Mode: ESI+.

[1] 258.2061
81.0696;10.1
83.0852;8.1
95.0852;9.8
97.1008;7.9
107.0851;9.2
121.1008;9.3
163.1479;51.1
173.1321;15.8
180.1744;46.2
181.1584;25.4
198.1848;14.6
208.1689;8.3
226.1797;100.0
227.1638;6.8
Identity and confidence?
C14H28NO3+; most likely C14H27NO3 as [M+H]+. No structure assigned. Class: Fatty Acyls. Estimated probability 0.99. tR 888 s.
Possible structures for C14H27NO3 [M+H]+ (probability): COC(=O)CCCCCCCCCCCC(N)=O (in silico), p=0.09; 14-amino-14-oxotetradecanoic acid, NC(=O)CCCCCCCCCCCCC(=O)O (in silico), p=0.03; none of these, p=0.88
Peak assignments: 227.1638: C13H23O3+ (loss of CH5N); 226.1797: C13H24NO2+ (loss of CH4O); 208.1689: C13H22NO+ (loss of CH6O2); 198.1848: C12H24NO+ (loss of C2H4O2); 181.1584: C12H21O+ (loss of C2H7NO2); 180.1744: C12H22N+ (loss of C2H6O3); 173.1321: C13H17+ (loss of CH11NO3); 163.1479: C12H19+ (loss of C2H9NO3); 121.1008: C9H13+; 107.0851: C8H11+; 97.1008: C7H13+; 95.0852: C7H11+; 83.0852: C6H11+; 81.0696: C6H9+

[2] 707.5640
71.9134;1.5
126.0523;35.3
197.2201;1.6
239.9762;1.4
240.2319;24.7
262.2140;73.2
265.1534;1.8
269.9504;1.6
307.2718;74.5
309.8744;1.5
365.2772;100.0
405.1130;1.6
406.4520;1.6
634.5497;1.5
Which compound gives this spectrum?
The ion is C38H76N4NaO6+. Class: Carboxylic acids and derivatives. Estimated probability 0.98. tR 827 s.
Peak assignments: 365.2772: C19H38N2NaO3+; 307.2718: C17H36N2NaO+; 262.2140: C15H29NNaO+; 240.2319: C15H30NO+; 126.0523: C4H9NNaO2+

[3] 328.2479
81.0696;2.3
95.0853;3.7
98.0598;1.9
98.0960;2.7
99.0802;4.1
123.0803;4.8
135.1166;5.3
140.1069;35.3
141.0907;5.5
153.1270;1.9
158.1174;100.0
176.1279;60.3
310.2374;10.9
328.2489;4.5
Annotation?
[M+H]+ of C18H33NO4; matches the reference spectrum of CC(C)CC1NC(=O)CCCCCCCC(C)OC(=O)CC1O. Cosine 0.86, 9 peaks. tR 870 s.
Peak assignments: 328.2489: C18H34NO4+ (precursor); 310.2374: C18H32NO3+ (loss of H2O); 176.1279: C8H18NO3+; 158.1174: C8H16NO2+; 140.1069: C8H14NO+; 135.1166: C10H15+; 123.0803: C8H11O+

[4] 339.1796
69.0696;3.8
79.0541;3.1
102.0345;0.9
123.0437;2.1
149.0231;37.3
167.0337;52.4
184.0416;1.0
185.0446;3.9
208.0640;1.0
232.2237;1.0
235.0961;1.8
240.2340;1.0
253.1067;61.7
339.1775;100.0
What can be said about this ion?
C18H27O6+; most likely C18H26O6 as [M+H]+. No structure assigned. Class: Benzene and substituted derivatives. Estimated probability 0.99. tR 834 s.
Possible structures for C18H26O6 [M+H]+ (probability): bis(3-hydroxy-2,2-dimethylpropyl) benzene-1,4-dicarboxylate, CC(C)(CO)COC(=O)c1ccc(C(=O)OCC(C)(C)CO)cc1, p=0.29; bis(5-hydroxypentyl) benzene-1,4-dicarboxylate, O=C(OCCCCCO)c1ccc(C(=O)OCCCCCO)cc1, p=0.19; none of these, p=0.52
Peak assignments: 339.1775: C18H27O6+ (precursor); 253.1067: C13H17O5+ (loss of C5H10O); 185.0446: C8H9O5+; 167.0337: C8H7O4+; 149.0231: C8H5O3+; 79.0541: C6H7+; 69.0696: C5H9+

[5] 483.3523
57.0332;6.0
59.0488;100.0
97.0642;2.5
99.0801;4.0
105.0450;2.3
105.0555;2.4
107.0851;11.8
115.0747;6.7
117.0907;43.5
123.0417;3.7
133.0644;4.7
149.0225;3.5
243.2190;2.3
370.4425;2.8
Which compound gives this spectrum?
Tentative: PPG (8) (C24H50O9, [M+H]+), CC(O)COC(C)COC(C)COC(C)COC(C)COC(C)COC(C)COC(C)CO, or a close isomer. Class: Organooxygen compounds. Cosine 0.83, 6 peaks. tR 766 s.
Peak assignments: 117.0907: C6H13O2+; 115.0747: C6H11O2+; 99.0801: C6H11O+; 59.0488: C3H7O+; 57.0332: C3H5O+

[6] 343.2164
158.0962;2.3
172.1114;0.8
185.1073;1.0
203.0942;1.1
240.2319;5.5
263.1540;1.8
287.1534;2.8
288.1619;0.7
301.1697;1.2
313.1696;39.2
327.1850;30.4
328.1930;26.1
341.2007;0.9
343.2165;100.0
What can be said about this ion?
The ion is C24H27N2+. Estimated probability 1.00. tR 856 s.
Peak assignments: 343.2165: C24H27N2+ (precursor); 328.1930: C23H24N2+•; 327.1850: C23H23N2+ (loss of CH4); 313.1696: C22H21N2+ (loss of C2H6); 287.1534: C20H19N2+ (loss of C4H8); 263.1540: C18H19N2+ (loss of C6H8); 158.0962: C11H12N+

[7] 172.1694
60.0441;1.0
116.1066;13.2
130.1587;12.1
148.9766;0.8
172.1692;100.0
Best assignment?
C10H22NO+; most likely C10H21NO as [M+H]+. No structure assigned. Class: Carboxylic acids and derivatives. Estimated probability 0.98. tR 784 s.
Possible structures for C10H21NO [M+H]+ (probability): N,N-Dibutylacetamide, CCCCN(CCCC)C(C)=O, p=0.17; none of these, p=0.83
Peak assignments: 172.1692: C10H22NO+ (precursor); 130.1587: C8H20N+ (loss of C2H2O); 116.1066: C6H14NO+ (loss of C4H8); 60.0441: C2H6NO+

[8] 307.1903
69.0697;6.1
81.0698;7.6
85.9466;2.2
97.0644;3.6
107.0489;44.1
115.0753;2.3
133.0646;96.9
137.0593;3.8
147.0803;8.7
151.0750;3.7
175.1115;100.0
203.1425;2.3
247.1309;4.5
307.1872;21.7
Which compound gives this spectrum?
The ion is C18H27O4+. Estimated probability 0.99. tR 752 s.
Peak assignments: 307.1872: C18H27O4+ (precursor); 175.1115: C12H15O+; 147.0803: C10H11O+; 133.0646: C9H9O+; 107.0489: C7H7O+; 81.0698: C6H9+; 69.0697: C5H9+

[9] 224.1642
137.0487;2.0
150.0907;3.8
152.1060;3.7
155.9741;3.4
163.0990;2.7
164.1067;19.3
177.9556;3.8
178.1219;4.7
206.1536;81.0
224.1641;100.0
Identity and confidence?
C13H22NO2+; most likely C13H21NO2 as [M+H]+. No structure assigned. Estimated probability 0.86. tR 761 s.
Peak assignments: 224.1641: C13H22NO2+ (precursor); 206.1536: C13H20NO+ (loss of H2O); 178.1219: C11H16NO+ (loss of C2H6O); 164.1067: C10H14NO+ (loss of C3H8O); 152.1060: C9H14NO+ (loss of C4H8O); 150.0907: C9H12NO+ (loss of C4H10O)

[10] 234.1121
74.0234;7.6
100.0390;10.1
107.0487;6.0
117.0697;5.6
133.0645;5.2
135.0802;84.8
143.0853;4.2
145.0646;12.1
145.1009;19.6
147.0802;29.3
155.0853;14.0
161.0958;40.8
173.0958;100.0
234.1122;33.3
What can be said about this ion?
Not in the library, but it fragments like Metaxalone (Cc1cc(C)cc(OCC2CNC(=O)O2)c1) offset by +12.0000 = +C. Formula C13H15NO3, [M+H]+. Treat the relationship as a lead only. tR 784 s.
Peak assignments: 234.1122: C13H16NO3+ (precursor); 173.0958: C12H13O+ (loss of CH3NO2); 161.0958: C11H13O+ (loss of C2H3NO2); 155.0853: C12H11+ (loss of CH5NO3); 147.0802: C10H11O+ (loss of C3H5NO2); 145.1009: C11H13+ (loss of C2H3NO3); 145.0646: C10H9O+ (loss of C3H7NO2); 143.0853: C11H11+ (loss of C2H5NO3); 135.0802: C9H11O+ (loss of C4H5NO2); 117.0697: C9H9+; 107.0487: C7H7O+; 100.0390: C4H6NO2+; 74.0234: C2H4NO2+

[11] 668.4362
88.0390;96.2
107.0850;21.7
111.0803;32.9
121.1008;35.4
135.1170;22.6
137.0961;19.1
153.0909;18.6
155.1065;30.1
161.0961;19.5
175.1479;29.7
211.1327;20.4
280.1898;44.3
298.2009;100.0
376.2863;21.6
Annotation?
Tentative composition C36H62NO10+. Estimated probability 0.85. tR 746 s.
Peak assignments: 298.2009: C16H28NO4+; 280.1898: C16H26NO3+; 211.1327: C12H19O3+; 175.1479: C13H19+; 161.0961: C11H13O+; 155.1065: C9H15O2+; 153.0909: C9H13O2+; 137.0961: C9H13O+; 135.1170: C10H15+; 121.1008: C9H13+; 111.0803: C7H11O+; 107.0850: C8H11+; 88.0390: C3H6NO2+

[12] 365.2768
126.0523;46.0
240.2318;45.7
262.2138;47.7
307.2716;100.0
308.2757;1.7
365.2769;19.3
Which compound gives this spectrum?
Lauramidopropyl betaine, CCCCCCCCCCCC(=O)NCCC[N+](C)(C)CC(=O)[O-] or a close isomer (C19H38N2O3, [M+Na]+). Estimated probability 0.94. tR 825 s.
Possible structures for C19H38N2O3 [M+Na]+ (probability): Lauramidopropyl betaine, CCCCCCCCCCCC(=O)NCCC[N+](C)(C)CC(=O)[O-], p=0.94; none of these, p=0.06
Peak assignments: 365.2769: C19H38N2NaO3+ (precursor); 307.2716: C17H36N2NaO+ (loss of C2H2O2); 262.2138: C15H29NNaO+; 240.2318: C15H30NO+; 126.0523: C4H9NNaO2+

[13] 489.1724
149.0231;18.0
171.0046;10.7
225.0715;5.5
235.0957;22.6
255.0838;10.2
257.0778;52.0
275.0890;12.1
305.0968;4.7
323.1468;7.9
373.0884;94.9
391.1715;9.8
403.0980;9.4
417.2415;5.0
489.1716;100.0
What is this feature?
C23H30NaO10+; most likely C23H30O10 as [M+Na]+. No structure assigned. Estimated probability 0.95. tR 847 s.
Peak assignments: 489.1716: C23H30NaO10+ (precursor); 403.0980: C18H20NaO9+ (loss of C5H10O); 391.1715: C19H28NaO7+ (loss of C4H2O3); 373.0884: C17H18NaO8+; 323.1468: C15H24NaO6+; 275.0890: C13H16NaO5+; 257.0778: C13H14NaO4+; 255.0838: C10H16NaO6+; 235.0957: C13H15O4+; 149.0231: C8H5O3+

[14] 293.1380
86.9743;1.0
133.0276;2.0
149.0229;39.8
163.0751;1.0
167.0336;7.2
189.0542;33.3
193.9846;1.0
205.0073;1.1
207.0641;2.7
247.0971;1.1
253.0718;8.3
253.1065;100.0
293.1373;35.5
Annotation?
Tentative composition C16H21O5+. Estimated probability 0.78. tR 764 s.
Peak assignments: 293.1373: C16H21O5+ (precursor); 253.1065: C13H17O5+ (loss of C3H4); 189.0542: C11H9O3+; 167.0336: C8H7O4+; 149.0229: C8H5O3+

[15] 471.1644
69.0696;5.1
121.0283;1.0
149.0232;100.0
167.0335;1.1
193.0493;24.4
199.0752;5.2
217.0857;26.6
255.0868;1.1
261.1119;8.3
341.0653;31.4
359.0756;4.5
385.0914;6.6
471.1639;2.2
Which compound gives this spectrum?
Tentative composition C25H27O9+. This ion alone may not settle the call. Estimated probability 0.76. tR 872 s.
Peak assignments: 471.1639: C25H27O9+ (precursor); 385.0914: C20H17O8+ (loss of C5H10O); 359.0756: C18H15O8+; 341.0653: C18H13O7+; 261.1119: C15H17O4+; 217.0857: C13H13O3+; 199.0752: C13H11O2+; 193.0493: C10H9O4+; 149.0232: C8H5O3+; 69.0696: C5H9+

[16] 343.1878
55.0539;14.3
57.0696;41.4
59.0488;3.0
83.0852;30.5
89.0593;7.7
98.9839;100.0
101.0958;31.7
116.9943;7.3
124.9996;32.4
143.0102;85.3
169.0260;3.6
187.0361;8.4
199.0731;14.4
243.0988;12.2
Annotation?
C14H32O7P+; most likely C14H31O7P as [M+H]+. No structure assigned. Class: Organic phosphoric acids and derivatives. Estimated probability 0.97. tR 792 s.
Possible structures for C14H31O7P [M+H]+ (probability): bis(2-butoxyethyl) 2-hydroxyethyl phosphate, CCCCOCCOP(=O)(OCCO)OCCOCCCC, p=0.30; CCCCOCCOCCOP(=O)(O)OCCOCCCC (in silico), p=0.11; none of these, p=0.59
Peak assignments: 243.0988: C8H20O6P+; 199.0731: C6H16O5P+; 187.0361: C4H12O6P+; 143.0102: C2H8O5P+; 124.9996: C2H6O4P+; 101.0958: C6H13O+; 98.9839: H4O4P+; 89.0593: C4H9O2+; 83.0852: C6H11+; 57.0696: C4H9+; 55.0539: C4H7+

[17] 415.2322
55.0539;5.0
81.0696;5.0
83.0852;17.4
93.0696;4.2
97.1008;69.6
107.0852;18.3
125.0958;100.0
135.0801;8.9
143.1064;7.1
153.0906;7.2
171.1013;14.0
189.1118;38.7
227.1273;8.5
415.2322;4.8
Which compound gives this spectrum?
The ion is C21H35O8+. Estimated probability 0.94. tR 790 s.
Peak assignments: 415.2322: C21H35O8+ (precursor); 227.1273: C12H19O4+; 189.1118: C9H17O4+; 171.1013: C9H15O3+; 153.0906: C9H13O2+; 143.1064: C8H15O2+; 135.0801: C9H11O+; 125.0958: C8H13O+; 107.0852: C8H11+; 97.1008: C7H13+; 93.0696: C7H9+; 83.0852: C6H11+; 81.0696: C6H9+; 55.0539: C4H7+

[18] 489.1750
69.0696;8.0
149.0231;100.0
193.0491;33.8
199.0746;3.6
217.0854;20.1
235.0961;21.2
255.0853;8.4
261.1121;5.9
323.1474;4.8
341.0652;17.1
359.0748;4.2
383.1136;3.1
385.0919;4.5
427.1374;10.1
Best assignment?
The ion is C25H29O10+. Estimated probability 0.93. tR 892 s.
Peak assignments: 427.1374: C23H23O8+ (loss of C2H6O2); 385.0919: C20H17O8+; 359.0748: C18H15O8+; 341.0652: C18H13O7+; 323.1474: C17H23O6+; 261.1121: C15H17O4+; 255.0853: C12H15O6+; 235.0961: C13H15O4+; 217.0854: C13H13O3+; 193.0491: C10H9O4+; 149.0231: C8H5O3+; 69.0696: C5H9+

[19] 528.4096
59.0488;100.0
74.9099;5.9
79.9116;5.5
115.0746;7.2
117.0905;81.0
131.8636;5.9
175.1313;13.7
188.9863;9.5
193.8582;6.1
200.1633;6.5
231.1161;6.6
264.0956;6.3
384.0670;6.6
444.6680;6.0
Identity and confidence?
C26H58NO9+; most likely C26H54O9 as [M+NH4]+. No structure assigned. Class: Organooxygen compounds. Estimated probability 0.92. tR 768 s.
Possible structures for C26H54O9 [M+NH4]+ (probability): CCOC(C)COC(C)COC(C)COC(C)COC(C)COC(C)COC(C)COC(C)CO, p=0.35; CCOCC(C)OCC(C)OCC(C)OCC(C)OCC(C)OCC(C)OCC(C)OCC(C)O, p=0.19; none of these, p=0.46
Peak assignments: 200.1633: C11H22NO2+; 117.0905: C6H13O2+; 115.0746: C6H11O2+; 59.0488: C3H7O+

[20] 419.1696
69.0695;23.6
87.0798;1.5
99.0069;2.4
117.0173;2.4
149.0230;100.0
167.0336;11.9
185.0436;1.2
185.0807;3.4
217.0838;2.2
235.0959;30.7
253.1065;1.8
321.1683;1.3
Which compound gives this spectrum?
Tentative composition C22H27O8+. Estimated probability 0.66. tR 886 s.
Peak assignments: 235.0959: C13H15O4+; 167.0336: C8H7O4+; 149.0230: C8H5O3+; 69.0695: C5H9+

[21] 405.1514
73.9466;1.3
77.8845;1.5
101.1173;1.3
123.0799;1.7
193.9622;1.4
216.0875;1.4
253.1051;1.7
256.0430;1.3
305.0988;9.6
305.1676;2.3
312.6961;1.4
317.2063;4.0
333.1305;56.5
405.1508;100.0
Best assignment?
The ion is C19H26NaO8+. Estimated probability 0.98. tR 784 s.
Peak assignments: 405.1508: C19H26NaO8+ (precursor); 333.1305: C16H22NaO6+ (loss of C3H4O2); 305.0988: C14H18NaO6+

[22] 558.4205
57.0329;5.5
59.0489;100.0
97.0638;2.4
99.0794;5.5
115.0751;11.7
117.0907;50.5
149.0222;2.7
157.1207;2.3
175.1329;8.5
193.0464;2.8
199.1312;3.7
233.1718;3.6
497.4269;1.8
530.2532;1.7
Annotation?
PPG (9), CC(O)COC(C)COC(C)COC(C)COC(C)COC(C)COC(C)COC(C)COC(C)CO; C27H56O10, [M+NH4]+. No standard was run. Class: Organooxygen compounds. Estimated probability 0.96. tR 860 s.
Possible structures for C27H56O10 [M+NH4]+ (probability): PPG (9), CC(O)COC(C)COC(C)COC(C)COC(C)COC(C)COC(C)COC(C)COC(C)CO, p=0.96; none of these, p=0.04
Peak assignments: 175.1329: C9H19O3+; 117.0907: C6H13O2+; 115.0751: C6H11O2+; 99.0794: C6H11O+; 59.0489: C3H7O+; 57.0329: C3H5O+

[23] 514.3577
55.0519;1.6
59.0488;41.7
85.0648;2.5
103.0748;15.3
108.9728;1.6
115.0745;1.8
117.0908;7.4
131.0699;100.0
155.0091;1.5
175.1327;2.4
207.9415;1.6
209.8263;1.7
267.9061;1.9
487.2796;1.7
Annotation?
C24H52NO10+; most likely C24H48O10 as [M+NH4]+. No structure assigned. Estimated probability 0.98. tR 782 s.
Possible structures for C24H48O10 [M+NH4]+ (probability): CC(O)COC(C)COC(C)COC(C)COC(C)COC(C)COC(C)COC(C)C(=O)O (in silico), p=0.16; CC(O)COC(C)COC(C)COC(C)C(=O)OC(C)COC(C)COC(C)COC(C)CO, p=0.08; CC(O)COC(C)COC(C)COC(C)COC(C)COC(C)COC(C)COCCC(=O)O, p=0.04; none of these, p=0.72
Peak assignments: 131.0699: C6H11O3+; 117.0908: C6H13O2+; 103.0748: C5H11O2+; 59.0488: C3H7O+

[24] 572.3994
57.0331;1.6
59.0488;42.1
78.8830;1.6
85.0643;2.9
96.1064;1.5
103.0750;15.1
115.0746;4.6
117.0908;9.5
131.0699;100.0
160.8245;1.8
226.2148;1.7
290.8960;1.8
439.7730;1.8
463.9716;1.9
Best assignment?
C27H58NO11+; most likely C27H54O11 as [M+NH4]+. No structure assigned. Estimated probability 0.98. tR 858 s.
Possible structures for C27H54O11 [M+NH4]+ (probability): CC(O)COC(C)COC(C)COC(C)COC(C)COC(C)COC(C)COC(C)COC(C)C(=O)O (in silico), p=0.10; CC(O)COC(C)COC(C)COC(C)C(=O)OC(C)COC(C)COC(C)COC(C)COC(C)CO, p=0.08; CC(O)COC(C)COC(C)COC(C)COC(C)COC(C)COC(C)COC(C)COCCC(=O)O, p=0.07; none of these, p=0.75
Peak assignments: 131.0699: C6H11O3+; 117.0908: C6H13O2+; 115.0746: C6H11O2+; 103.0750: C5H11O2+; 59.0488: C3H7O+

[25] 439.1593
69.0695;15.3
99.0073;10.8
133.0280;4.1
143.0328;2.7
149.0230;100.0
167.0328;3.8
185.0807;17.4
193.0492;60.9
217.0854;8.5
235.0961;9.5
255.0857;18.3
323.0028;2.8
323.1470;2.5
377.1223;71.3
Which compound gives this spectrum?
C21H27O10+; most likely C21H26O10 as [M+H]+. No structure assigned. Estimated probability 0.95. tR 786 s.
Peak assignments: 377.1223: C19H21O8+ (loss of C2H6O2); 255.0857: C12H15O6+; 235.0961: C13H15O4+; 217.0854: C13H13O3+; 193.0492: C10H9O4+; 185.0807: C9H13O4+; 149.0230: C8H5O3+; 133.0280: C8H5O2+; 99.0073: C4H3O3+; 69.0695: C5H9+

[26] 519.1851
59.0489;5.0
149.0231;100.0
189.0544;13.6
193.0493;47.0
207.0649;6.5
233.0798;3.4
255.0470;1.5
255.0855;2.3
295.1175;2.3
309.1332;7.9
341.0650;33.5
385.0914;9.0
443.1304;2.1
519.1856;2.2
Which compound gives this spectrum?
Tentative composition C26H31O11+. Estimated probability 0.57. tR 838 s.
Peak assignments: 519.1856: C26H31O11+ (precursor); 385.0914: C20H17O8+; 341.0650: C18H13O7+; 309.1332: C16H21O6+; 207.0649: C11H11O4+; 193.0493: C10H9O4+; 189.0544: C11H9O3+; 149.0231: C8H5O3+; 59.0489: C3H7O+

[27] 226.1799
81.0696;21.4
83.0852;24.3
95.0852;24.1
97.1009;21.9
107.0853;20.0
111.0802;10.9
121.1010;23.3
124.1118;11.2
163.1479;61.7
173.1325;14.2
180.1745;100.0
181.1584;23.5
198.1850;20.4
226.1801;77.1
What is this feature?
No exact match. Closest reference: Brassylic acid, O=C(O)CCCCCCCCCCCC(=O)O ([M+H-H2O]+ 227.1642), shifted by -0.9840 (+HN -O). Ion formula C13H24NO2+. The scaffold is a hypothesis. tR 888 s.
Peak assignments: 226.1801: C13H24NO2+ (precursor); 181.1584: C12H21O+ (loss of CH3NO); 180.1745: C12H22N+ (loss of CH2O2); 173.1325: C13H17+ (loss of 2 H2O + NH3); 163.1479: C12H19+ (loss of CH5NO2); 124.1118: C8H14N+; 121.1010: C9H13+; 111.0802: C7H11O+; 107.0853: C8H11+; 97.1009: C7H13+; 95.0852: C7H11+; 83.0852: C6H11+; 81.0696: C6H9+

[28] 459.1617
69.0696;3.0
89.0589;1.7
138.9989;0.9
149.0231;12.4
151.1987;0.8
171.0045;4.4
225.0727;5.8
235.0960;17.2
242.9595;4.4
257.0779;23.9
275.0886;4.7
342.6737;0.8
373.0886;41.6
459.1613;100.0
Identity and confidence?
C22H28NaO9+; most likely C22H28O9 as [M+Na]+. No structure assigned. Estimated probability 0.93. tR 885 s.
Peak assignments: 459.1613: C22H28NaO9+ (precursor); 373.0886: C17H18NaO8+ (loss of C5H10O); 275.0886: C13H16NaO5+; 257.0779: C13H14NaO4+; 235.0960: C13H15O4+; 225.0727: C9H14NaO5+; 149.0231: C8H5O3+; 69.0696: C5H9+

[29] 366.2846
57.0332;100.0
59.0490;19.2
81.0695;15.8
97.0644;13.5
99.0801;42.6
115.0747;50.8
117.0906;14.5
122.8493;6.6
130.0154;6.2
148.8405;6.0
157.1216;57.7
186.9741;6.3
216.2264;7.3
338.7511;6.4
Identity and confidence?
C18H40NO6+; most likely C18H36O6 as [M+NH4]+. No structure assigned. Estimated probability 0.96. tR 815 s.
Possible structures for C18H36O6 [M+NH4]+ (probability): C=CCOCC(C)OCC(C)OCC(C)OCC(C)OCC(C)O, p=0.38; C=CCOC(C)COC(C)COC(C)COC(C)COC(C)CO, p=0.17; CC1COC(C)COC(C)COC(C)COC(C)COC(C)CO1, p=0.16; none of these, p=0.29
Peak assignments: 157.1216: C9H17O2+; 117.0906: C6H13O2+; 115.0747: C6H11O2+; 99.0801: C6H11O+; 97.0644: C6H9O+; 81.0695: C6H9+; 59.0490: C3H7O+; 57.0332: C3H5O+

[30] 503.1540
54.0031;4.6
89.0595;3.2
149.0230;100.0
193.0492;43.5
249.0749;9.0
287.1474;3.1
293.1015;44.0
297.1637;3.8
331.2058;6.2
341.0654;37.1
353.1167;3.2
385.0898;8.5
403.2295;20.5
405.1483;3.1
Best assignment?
The ion is C25H27O11+. Estimated probability 0.98. tR 864 s.
Peak assignments: 385.0898: C20H17O8+; 341.0654: C18H13O7+; 293.1015: C15H17O6+; 249.0749: C13H13O5+; 193.0492: C10H9O4+; 149.0230: C8H5O3+

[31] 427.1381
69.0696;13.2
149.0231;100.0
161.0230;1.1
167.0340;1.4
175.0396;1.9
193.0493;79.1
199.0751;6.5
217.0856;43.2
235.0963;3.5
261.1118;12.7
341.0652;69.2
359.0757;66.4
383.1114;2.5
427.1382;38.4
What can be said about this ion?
Tentative composition C23H23O8+. Estimated probability 0.82. tR 889 s.
Peak assignments: 427.1382: C23H23O8+ (precursor); 359.0757: C18H15O8+ (loss of C5H8); 341.0652: C18H13O7+ (loss of C5H10O); 261.1118: C15H17O4+; 217.0856: C13H13O3+; 199.0751: C13H11O2+; 193.0493: C10H9O4+; 149.0231: C8H5O3+; 69.0696: C5H9+

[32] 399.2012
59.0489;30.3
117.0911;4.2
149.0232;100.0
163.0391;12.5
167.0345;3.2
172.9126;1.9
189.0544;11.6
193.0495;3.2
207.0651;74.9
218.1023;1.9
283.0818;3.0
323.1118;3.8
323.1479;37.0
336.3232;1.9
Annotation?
C20H31O8+; most likely C20H30O8 as [M+H]+. No structure assigned. Class: Benzene and substituted derivatives. Estimated probability 0.93. tR 748 s.
Possible structures for C20H30O8 [M+H]+ (probability): bis[2-(2-hydroxypropoxy)propyl] benzene-1,4-dicarboxylate, CC(O)COC(C)COC(=O)c1ccc(C(=O)OCC(C)OCC(C)O)cc1, p=0.21; CC(O)COCC(C)OC(=O)c1ccc(C(=O)OC(C)COCC(C)O)cc1, p=0.08; bis[3-(3-hydroxypropoxy)propyl] benzene-1,4-dicarboxylate, O=C(OCCCOCCCO)c1ccc(C(=O)OCCCOCCCO)cc1, p=0.06; bis[3-(3-hydroxypropoxy)propyl] benzene-1,3-dicarboxylate, O=C(OCCCOCCCO)c1cccc(C(=O)OCCCOCCCO)c1, p=0.05; none of these, p=0.60
Peak assignments: 323.1479: C17H23O6+ (loss of C3H8O2); 207.0651: C11H11O4+; 189.0544: C11H9O3+; 163.0391: C9H7O3+; 149.0232: C8H5O3+; 117.0911: C6H13O2+; 59.0489: C3H7O+

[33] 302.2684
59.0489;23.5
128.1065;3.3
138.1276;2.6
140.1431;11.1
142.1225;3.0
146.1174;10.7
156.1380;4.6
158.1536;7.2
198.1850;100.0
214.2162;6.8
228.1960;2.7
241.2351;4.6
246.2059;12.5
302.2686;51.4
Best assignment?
The ion is C17H36NO3+. Estimated probability 0.93. tR 776 s.
Peak assignments: 302.2686: C17H36NO3+ (precursor); 246.2059: C13H28NO3+ (loss of C4H8); 214.2162: C13H28NO+ (loss of C4H8O2); 198.1850: C12H24NO+; 158.1536: C9H20NO+; 156.1380: C9H18NO+; 146.1174: C7H16NO2+; 140.1431: C9H18N+; 59.0489: C3H7O+

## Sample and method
Source given for the study: environmental samples
Acquired on: Q Exactive
Preparation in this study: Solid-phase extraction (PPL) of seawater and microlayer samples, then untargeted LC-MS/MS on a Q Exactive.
Extract: solid-phase extraction (PPL)
Setting: seaspray mesocosm
Material: sea surface microlayer
Study: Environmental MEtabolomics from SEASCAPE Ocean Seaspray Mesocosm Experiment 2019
